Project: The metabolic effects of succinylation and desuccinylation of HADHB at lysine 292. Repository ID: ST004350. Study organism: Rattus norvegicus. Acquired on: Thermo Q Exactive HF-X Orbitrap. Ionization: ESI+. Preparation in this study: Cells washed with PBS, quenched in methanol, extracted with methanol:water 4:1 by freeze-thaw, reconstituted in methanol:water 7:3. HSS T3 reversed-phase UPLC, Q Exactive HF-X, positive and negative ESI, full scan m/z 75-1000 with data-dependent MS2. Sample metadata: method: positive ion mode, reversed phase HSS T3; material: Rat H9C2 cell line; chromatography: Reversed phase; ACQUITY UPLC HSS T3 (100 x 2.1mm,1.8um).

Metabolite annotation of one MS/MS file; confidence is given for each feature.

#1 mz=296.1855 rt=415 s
mz 149.0963; I 100; assignment C10H13O+ loss of C6H13NO3 | mz 219.1381; I 39; assignment C14H19O2+ loss of C2H7NO2 | mz 57.0705; I 38; assignment C4H9+ | mz 147.0805; I 36; assignment C10H11O+ loss of C6H15NO3 | mz 201.1279; I 33; assignment C14H17O+ loss of C2H9NO3 |
mz 95.0858; I 31; assignment C7H11+ | mz 81.0704; I 30; assignment C6H9+ | mz 71.0860; I 27; assignment C5H11+ | mz 69.0704; I 26; assignment C5H9+ | mz 67.0549; I 23; assignment C5H7+ |
mz 109.1017; I 21; assignment C8H13+ loss of C8H13NO4 | mz 222.1214; I 21 | mz 250.8942; I 21 | mz 107.0859; I 21; assignment C8H11+ loss of C8H15NO4 | mz 71.0500; I 18; assignment C4H7O+ |
mz 162.1005; I 18 | mz 93.0701; I 17; assignment C7H9+ | mz 121.1008; I 17; assignment C9H13+ loss of C7H13NO4
Call: C16H26NO4+; most likely C16H22O4 as [M+NH4]+. No structure assigned.

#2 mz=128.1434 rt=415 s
mz 128.1435; I 100; assignment C8H18N+ precursor | mz 83.0859; I 40; assignment C6H11+ loss of C2H7N | mz 55.0549; I 14; assignment C4H7+ loss of C4H11N | mz 72.0815; I 13; assignment C4H10N+ loss of C4H8 | mz 82.0652; I 8 |
mz 83.0608; I 5 | mz 86.0971; I 5; assignment C5H12N+ loss of C3H6 | mz 112.0764; I 4 | mz 100.0756; I 3 | mz 69.0704; I 3; assignment C5H9+ loss of C3H9N |
mz 110.0609; I 2 | mz 84.0892; I 2 | mz 58.0654; I 2; assignment C3H8N+ loss of C5H10 | mz 56.0581; I 1 | mz 57.0705; I 1 |
mz 57.0450; I 1 | mz 86.0601; I 1
Call: C8H18N+; most likely C8H17N as [M+H]+. No structure assigned.

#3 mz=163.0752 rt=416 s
mz 105.0339; I 100; assignment C7H5O+ loss of C3H6O | mz 131.0493; I 58; assignment C9H7O+ loss of CH4O | mz 163.0749; I 43; assignment C10H11O2+ precursor | mz 103.0551; I 23; assignment C8H7+ loss of C2H4O2 | mz 145.0639; I 7 |
mz 135.0808; I 6; assignment C9H11O+ loss of CO | mz 107.0857; I 6; assignment C8H11+ loss of C2O2 | mz 106.0370; I 3 | mz 87.0447; I 3 | mz 89.0597; I 2 |
mz 79.0549; I 2 | mz 91.0550; I 2 | mz 57.0705; I 2 | mz 132.0519; I 2 | mz 95.0499; I 2 |
mz 135.0436; I 2
Call: Composition C10H11O2+; not identified further. Possibly formed in the source.

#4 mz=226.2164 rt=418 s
mz 57.0705; I 100; assignment C4H9+ loss of C10H19NO | mz 71.0859; I 84; assignment C5H11+ loss of C9H17NO | mz 85.1014; I 71; assignment C6H13+ loss of C8H15NO | mz 226.2166; I 5; assignment C14H28NO+ precursor | mz 86.0601; I 3 |
mz 69.0703; I 3 | mz 58.0739; I 2 | mz 99.1172; I 2
Call: Composition C14H28NO+; not identified further.

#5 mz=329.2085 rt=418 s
mz 89.0599; I 100 | mz 329.2102; I 61; assignment C16H34KO4+ precursor | mz 98.9846; I 47; assignment C2H4KO2+ | mz 88.0764; I 36 | mz 90.0633; I 32 |
mz 106.0864; I 28 | mz 57.0705; I 28; assignment C4H9+ | mz 134.0888; I 21 | mz 69.0704; I 18; assignment C5H9+ | mz 133.0860; I 16 |
mz 312.3249; I 16 | mz 71.0860; I 15; assignment C5H11+ | mz 57.0289; I 10 | mz 187.2256; I 10 | mz 232.7669; I 10 |
mz 81.0704; I 9; assignment C6H9+ | mz 93.0083; I 9 | mz 71.0204; I 9
Call: C16H34KO4+; most likely C16H34O4 as [M+K]+. No structure assigned. Another ion of the same compound would help confirm this.

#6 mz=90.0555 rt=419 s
mz 72.0453; I 100; assignment C3H6NO+ loss of H2O | mz 72.0814; I 57 | mz 73.0482; I 9 | mz 90.0560; I 7; assignment C3H8NO2+ precursor
Call: Composition C3H8NO2+; not identified further.
Ranked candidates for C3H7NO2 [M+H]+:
  2-Nitropropane, CC(C)[N+](=O)[O-]: 0.14
  2-methyl-2-oxidooxazetidin-2-ium, C[N+]1([O-])CCO1: 0.08
  1-Nitropropane, CCC[N+](=O)[O-]: 0.03
  something else: 0.75

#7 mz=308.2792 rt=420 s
mz 89.0598; I 100 | mz 57.0705; I 32; assignment C4H9+ | mz 71.0860; I 32; assignment C5H11+ | mz 85.1015; I 31; assignment C6H13+ | mz 151.0959; I 24 |
mz 133.0858; I 16 | mz 107.0700; I 3 | mz 73.0656; I 2 | mz 90.0633; I 2
Call: C16H38NO4+; most likely C16H34O4 as [M+NH4]+. No structure assigned.
Ranked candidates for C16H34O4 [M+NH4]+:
  2-[2-(2-decoxyethoxy)ethoxy]ethanol, CCCCCCCCCCOCCOCCOCCO: 0.49
  2-[2-[2-(8-methylnonoxy)ethoxy]ethoxy]ethanol, CC(C)CCCCCCCOCCOCCOCCO: 0.14
  2-[2-[2-(3-methylnonoxy)ethoxy]ethoxy]ethanol, CCCCCCC(C)CCOCCOCCOCCO: 0.06
  2-[2-[2-(7-methylnonoxy)ethoxy]ethoxy]ethanol, CCC(C)CCCCCCOCCOCCOCCO: 0.04
  something else: 0.27

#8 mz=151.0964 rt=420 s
mz 89.0598; I 100; assignment C4H9O2+ loss of C2H6O2 | mz 151.0968; I 2; assignment C6H15O4+ precursor | mz 133.0861; I 2 | mz 107.0703; I 2 | mz 90.0633; I 2
Call: Composition C6H15O4+; not identified further.

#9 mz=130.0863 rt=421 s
mz 84.0446; I 100; assignment C4H6NO+ loss of C2H6O | mz 72.0813; I 29; assignment C4H10N+ loss of C2H2O2 | mz 89.0599; I 19; assignment C4H9O2+ loss of C2H3N | mz 74.0970; I 15; assignment C4H12N+ loss of C2O2 | mz 57.0705; I 12; assignment C4H9+ loss of C2H3NO2 |
mz 85.0484; I 5 | mz 84.0809; I 4; assignment C5H10N+ loss of CH2O2 | mz 83.0607; I 4 | mz 56.0504; I 3 | mz 100.9126; I 3
Call: C6H12NO2+; most likely C6H11NO2 as [M+H]+. No structure assigned.

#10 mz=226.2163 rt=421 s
mz 57.0705; I 100; assignment C4H9+ loss of C10H19NO | mz 71.0860; I 81; assignment C5H11+ loss of C9H17NO | mz 85.1015; I 70; assignment C6H13+ loss of C8H15NO | mz 69.0704; I 8; assignment C5H9+ loss of C9H19NO | mz 226.2173; I 7; assignment C14H28NO+ precursor |
mz 83.0859; I 5; assignment C6H11+ loss of C8H17NO | mz 86.0609; I 5; assignment C4H8NO+ loss of C10H20 | mz 55.0548; I 3 | mz 97.1021; I 3 | mz 95.0859; I 3 |
mz 86.1047; I 3 | mz 72.0891; I 3 | mz 58.0740; I 2 | mz 81.0704; I 2 | mz 191.1782; I 2 |
mz 114.0914; I 2
Call: Composition C14H28NO+; not identified further.

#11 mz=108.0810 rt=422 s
mz 108.0812; I 100; assignment C7H10N+ precursor | mz 80.0498; I 11; assignment C5H6N+ loss of C2H4 | mz 86.0071; I 4 | mz 77.0020; I 3 | mz 93.0574; I 2; assignment C6H7N+• |
mz 67.0548; I 1; assignment C5H7+ loss of C2H3N | mz 81.0532; I 1
Call: Composition C7H10N+; not identified further.

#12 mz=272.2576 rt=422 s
mz 57.0705; I 100; assignment C4H9+ | mz 71.0860; I 89; assignment C5H11+ | mz 85.1016; I 76; assignment C6H13+ loss of C10H21NO2 | mz 62.0609; I 26; assignment C2H8NO+ | mz 83.0861; I 4; assignment C6H11+ loss of C10H23NO2 |
mz 69.0704; I 4; assignment C5H9+ | mz 255.2320; I 3 | mz 55.0548; I 3 | mz 99.1175; I 3 | mz 73.0655; I 3 |
mz 89.0598; I 2
Call: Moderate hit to Myristoyl Ethanolamide, CCCCCCCCCCCCCC(=O)NCCO; C16H33NO2 as [M+H]+. The formula is firmer than the structure. Lipid shorthand: NAE 14:0. Branching and double-bond position are not determined by this spectrum.

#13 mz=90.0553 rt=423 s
mz 72.0452; I 100; assignment C3H6NO+ loss of H2O | mz 72.0814; I 33 | mz 90.0551; I 9; assignment C3H8NO2+ precursor | mz 73.0482; I 6
Call: Composition C3H8NO2+; not identified further.
Ranked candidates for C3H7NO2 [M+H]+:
  2-Nitropropane, CC(C)[N+](=O)[O-]: 0.13
  2-methyl-2-oxidooxazetidin-2-ium, C[N+]1([O-])CCO1: 0.08
  1-Nitropropane, CCC[N+](=O)[O-]: 0.03
  something else: 0.76

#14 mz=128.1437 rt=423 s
mz 128.1435; I 100; assignment C8H18N+ precursor | mz 83.0859; I 39; assignment C6H11+ loss of C2H7N | mz 72.0814; I 17; assignment C4H10N+ loss of C4H8 | mz 55.0549; I 13; assignment C4H7+ loss of C4H11N | mz 83.0607; I 6 |
mz 86.0970; I 4; assignment C5H12N+ loss of C3H6 | mz 82.0661; I 4 | mz 58.0659; I 3; assignment C3H8N+ loss of C5H10 | mz 112.0764; I 2 | mz 84.0809; I 1 |
mz 69.0704; I 1 | mz 107.9403; I 1 | mz 66.9872; I 1
Call: C8H18N+; most likely C8H17N as [M+H]+. No structure assigned.

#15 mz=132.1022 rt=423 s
mz 73.0287; I 100; assignment C3H5O2+ loss of C3H9N | mz 86.0969; I 92; assignment C5H12N+ loss of CH2O2 | mz 90.0558; I 77; assignment C3H8NO2+ loss of C3H6 | mz 132.1023; I 72; assignment C6H14NO2+ precursor | mz 89.0605; I 69; assignment C4H9O2+ loss of C2H5N |
mz 60.0814; I 30; assignment C3H10N+ loss of C3H4O2 | mz 72.0814; I 17; assignment C4H10N+ loss of C2H4O2 | mz 88.0046; I 14 | mz 105.0698; I 12 | mz 91.0551; I 7 |
mz 89.0029; I 7 | mz 111.0203; I 6 | mz 78.9999; I 5 | mz 114.0666; I 5 | mz 66.0974; I 5 |
mz 66.0271; I 5
Call: Composition C6H14NO2+; not identified further.

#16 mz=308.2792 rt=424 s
mz 89.0599; I 100 | mz 71.0861; I 32; assignment C5H11+ | mz 85.1016; I 31; assignment C6H13+ | mz 57.0706; I 30; assignment C4H9+ | mz 151.0963; I 27; assignment C6H15O4+ loss of C10H23N |
mz 133.0862; I 16 | mz 107.0703; I 4 | mz 83.0859; I 3
Call: C16H38NO4+; most likely C16H34O4 as [M+NH4]+. No structure assigned.
Ranked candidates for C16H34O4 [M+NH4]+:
  2-[2-(2-decoxyethoxy)ethoxy]ethanol, CCCCCCCCCCOCCOCCOCCO: 0.49
  2-[2-[2-(8-methylnonoxy)ethoxy]ethoxy]ethanol, CC(C)CCCCCCCOCCOCCOCCO: 0.14
  2-[2-[2-(3-methylnonoxy)ethoxy]ethoxy]ethanol, CCCCCCC(C)CCOCCOCCOCCO: 0.06
  2-[2-[2-(7-methylnonoxy)ethoxy]ethoxy]ethanol, CCC(C)CCCCCCOCCOCCOCCO: 0.04
  something else: 0.27

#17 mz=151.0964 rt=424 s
mz 89.0598; I 100; assignment C4H9O2+ loss of C2H6O2 | mz 130.0856; I 3 | mz 107.0704; I 3 | mz 151.0960; I 3; assignment C6H15O4+ precursor | mz 133.0860; I 2
Call: Composition C6H15O4+; not identified further.

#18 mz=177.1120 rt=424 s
mz 89.0597; I 100; assignment C4H9O2+ loss of C4H8O2 | mz 177.1132; I 23; assignment C8H17O4+ precursor | mz 133.0857; I 8; assignment C6H13O3+ loss of C2H4O | mz 121.1020; I 5 | mz 130.0865; I 4 |
mz 107.0857; I 4 | mz 135.1160; I 4 | mz 95.0857; I 3 | mz 93.0699; I 3 | mz 87.0448; I 3 |
mz 104.1074; I 2 | mz 117.0543; I 2 | mz 90.0633; I 2 | mz 81.0704; I 2
Call: Composition C8H17O4+; not identified further.

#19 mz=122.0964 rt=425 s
mz 122.0969; I 100; assignment C8H12N+ precursor | mz 94.0659; I 6; assignment C6H8N+ loss of C2H4 | mz 80.0498; I 5; assignment C5H6N+ loss of C3H6 | mz 107.0730; I 4; assignment C7H9N+• | mz 81.0707; I 2; assignment C6H9+ loss of C2H3N |
mz 93.0709; I 1; assignment C7H9+ loss of CH3N | mz 79.0550; I 1; assignment C6H7+ loss of C2H5N | mz 93.0584; I 1; assignment C6H7N+• | mz 105.0698; I 1; assignment C8H9+ loss of NH3 | mz 95.0609; I 1 |
mz 59.0082; I 1
Call: Composition C8H12N+; not identified further.

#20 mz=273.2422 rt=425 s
mz 57.0704; I 100; assignment C4H9+ | mz 71.0859; I 86; assignment C5H11+ | mz 85.1014; I 72; assignment C6H13+ loss of C10H20O3 | mz 62.0608; I 6 | mz 83.0857; I 3 |
mz 55.0548; I 3 | mz 88.0764; I 2 | mz 69.0704; I 2 | mz 73.0656; I 2 | mz 89.0605; I 2 |
mz 99.1173; I 2 | mz 72.0891; I 2
Call: C16H33O3+; most likely C16H32O3 as [M+H]+. No structure assigned.

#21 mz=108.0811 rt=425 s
mz 108.0812; I 100; assignment C7H10N+ precursor | mz 80.0498; I 13; assignment C5H6N+ loss of C2H4 | mz 86.0071; I 2 | mz 77.0020; I 2 | mz 67.0549; I 2; assignment C5H7+ loss of C2H3N |
mz 93.0575; I 2; assignment C6H7N+•
Call: Composition C7H10N+; not identified further.

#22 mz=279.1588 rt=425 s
mz 149.0242; I 100; assignment C8H5O3+ loss of C8H18O | mz 224.1864; I 34 | mz 57.0705; I 10; assignment C4H9+ | mz 168.1239; I 8 | mz 69.0704; I 8; assignment C5H9+ |
mz 81.0705; I 6; assignment C6H9+ loss of C10H14O4 | mz 95.0859; I 6; assignment C7H11+ loss of C9H12O4 | mz 83.0860; I 6; assignment C6H11+ loss of C10H12O4 | mz 55.0547; I 5; assignment C4H7+ | mz 109.1018; I 4 |
mz 70.0406; I 4 | mz 180.1501; I 4 | mz 150.0273; I 4 | mz 97.1012; I 4 | mz 126.1020; I 3 |
mz 67.0549; I 3 | mz 124.0860; I 3 | mz 135.1167; I 3
Call: C16H23O4+; most likely C16H22O4 as [M+H]+. No structure assigned.
Ranked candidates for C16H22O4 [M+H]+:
  Dibutyl phthalate, CCCCOC(=O)c1ccccc1C(=O)OCCCC: 0.22
  Octyl hydrogen phthalate, CCCCCCCCOC(=O)c1ccccc1C(=O)O: 0.06
  Diisobutyl phthalate, CC(C)COC(=O)c1ccccc1C(=O)OCC(C)C: 0.05
  something else: 0.67

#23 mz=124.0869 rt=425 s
mz 124.0862; I 100; assignment C6H10N3+ precursor | mz 80.0499; I 13; assignment C5H6N+ loss of CH4N2 | mz 81.0704; I 5 | mz 83.0607; I 4; assignment C4H7N2+ loss of C2H3N | mz 96.0445; I 3 |
mz 82.0653; I 2; assignment C5H8N+ loss of CH2N2 | mz 95.0609; I 2; assignment C5H7N2+ loss of CH3N
Call: Composition C6H10N3+; not identified further.

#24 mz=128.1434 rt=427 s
mz 128.1435; I 100; assignment C8H18N+ precursor | mz 83.0860; I 38; assignment C6H11+ loss of C2H7N | mz 72.0815; I 18; assignment C4H10N+ loss of C4H8 | mz 55.0549; I 12; assignment C4H7+ loss of C4H11N | mz 83.0607; I 4 |
mz 86.0970; I 2; assignment C5H12N+ loss of C3H6 | mz 69.0704; I 2; assignment C5H9+ loss of C3H9N | mz 84.0817; I 2; assignment C5H10N+ loss of C3H8 | mz 82.0653; I 2 | mz 86.0602; I 2 |
mz 58.0659; I 2; assignment C3H8N+ loss of C5H10 | mz 57.0705; I 1 | mz 111.0806; I 1 | mz 100.0756; I 1 | mz 98.0873; I 1
Call: C8H18N+; most likely C8H17N as [M+H]+. No structure assigned.

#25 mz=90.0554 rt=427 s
mz 72.0453; I 100; assignment C3H6NO+ loss of H2O | mz 72.0814; I 47 | mz 90.0551; I 13; assignment C3H8NO2+ precursor | mz 73.0482; I 8 | mz 65.0390; I 4 |
mz 73.0415; I 2
Call: Composition C3H8NO2+; not identified further.
Ranked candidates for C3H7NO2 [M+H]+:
  2-Nitropropane, CC(C)[N+](=O)[O-]: 0.14
  2-methyl-2-oxidooxazetidin-2-ium, C[N+]1([O-])CCO1: 0.08
  1-Nitropropane, CCC[N+](=O)[O-]: 0.03
  something else: 0.75

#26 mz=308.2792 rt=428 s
mz 89.0598; I 100 | mz 71.0860; I 34; assignment C5H11+ | mz 57.0705; I 33; assignment C4H9+ | mz 85.1015; I 32; assignment C6H13+ | mz 151.0959; I 25 |
mz 133.0858; I 19 | mz 107.0701; I 4 | mz 83.0858; I 2 | mz 73.0656; I 2
Call: C16H38NO4+; most likely C16H34O4 as [M+NH4]+. No structure assigned.
Ranked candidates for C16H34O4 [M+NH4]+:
  2-[2-(2-decoxyethoxy)ethoxy]ethanol, CCCCCCCCCCOCCOCCOCCO: 0.49
  2-[2-[2-(8-methylnonoxy)ethoxy]ethoxy]ethanol, CC(C)CCCCCCCOCCOCCOCCO: 0.14
  2-[2-[2-(3-methylnonoxy)ethoxy]ethoxy]ethanol, CCCCCCC(C)CCOCCOCCOCCO: 0.06
  2-[2-[2-(7-methylnonoxy)ethoxy]ethoxy]ethanol, CCC(C)CCCCCCOCCOCCOCCO: 0.04
  something else: 0.27

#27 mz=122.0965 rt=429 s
mz 122.0969; I 100; assignment C8H12N+ precursor | mz 80.0498; I 5; assignment C5H6N+ loss of C3H6 | mz 94.0659; I 5; assignment C6H8N+ loss of C2H4 | mz 107.0728; I 4; assignment C7H9N+• | mz 81.0704; I 1; assignment C6H9+ loss of C2H3N |
mz 93.0700; I 1; assignment C7H9+ loss of CH3N | mz 79.0550; I 1; assignment C6H7+ loss of C2H5N | mz 93.0574; I 1; assignment C6H7N+• | mz 96.0445; I 1 | mz 105.0698; I 1; assignment C8H9+ loss of NH3 |
mz 94.0717; I 1 | mz 95.0500; I 1
Call: C8H12N+; most likely C8H11N as [M+H]+. No structure assigned.

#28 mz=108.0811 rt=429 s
mz 108.0812; I 100; assignment C7H10N+ precursor | mz 80.0498; I 12; assignment C5H6N+ loss of C2H4 | mz 67.0549; I 2; assignment C5H7+ loss of C2H3N | mz 93.0576; I 2; assignment C6H7N+• | mz 86.0071; I 2 |
mz 77.0020; I 2 | mz 81.0704; I 1; assignment C6H9+ loss of HCN
Call: Composition C7H10N+; not identified further.

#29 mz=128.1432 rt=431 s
mz 128.1435; I 100; assignment C8H18N+ precursor | mz 83.0859; I 33; assignment C6H11+ loss of C2H7N | mz 72.0814; I 22; assignment C4H10N+ loss of C4H8 | mz 55.0549; I 12; assignment C4H7+ loss of C4H11N | mz 83.0607; I 4 |
mz 82.0653; I 3 | mz 58.0659; I 3; assignment C3H8N+ loss of C5H10 | mz 86.0970; I 2; assignment C5H12N+ loss of C3H6 | mz 112.0751; I 2
Call: C8H18N+; most likely C8H17N as [M+H]+. No structure assigned.
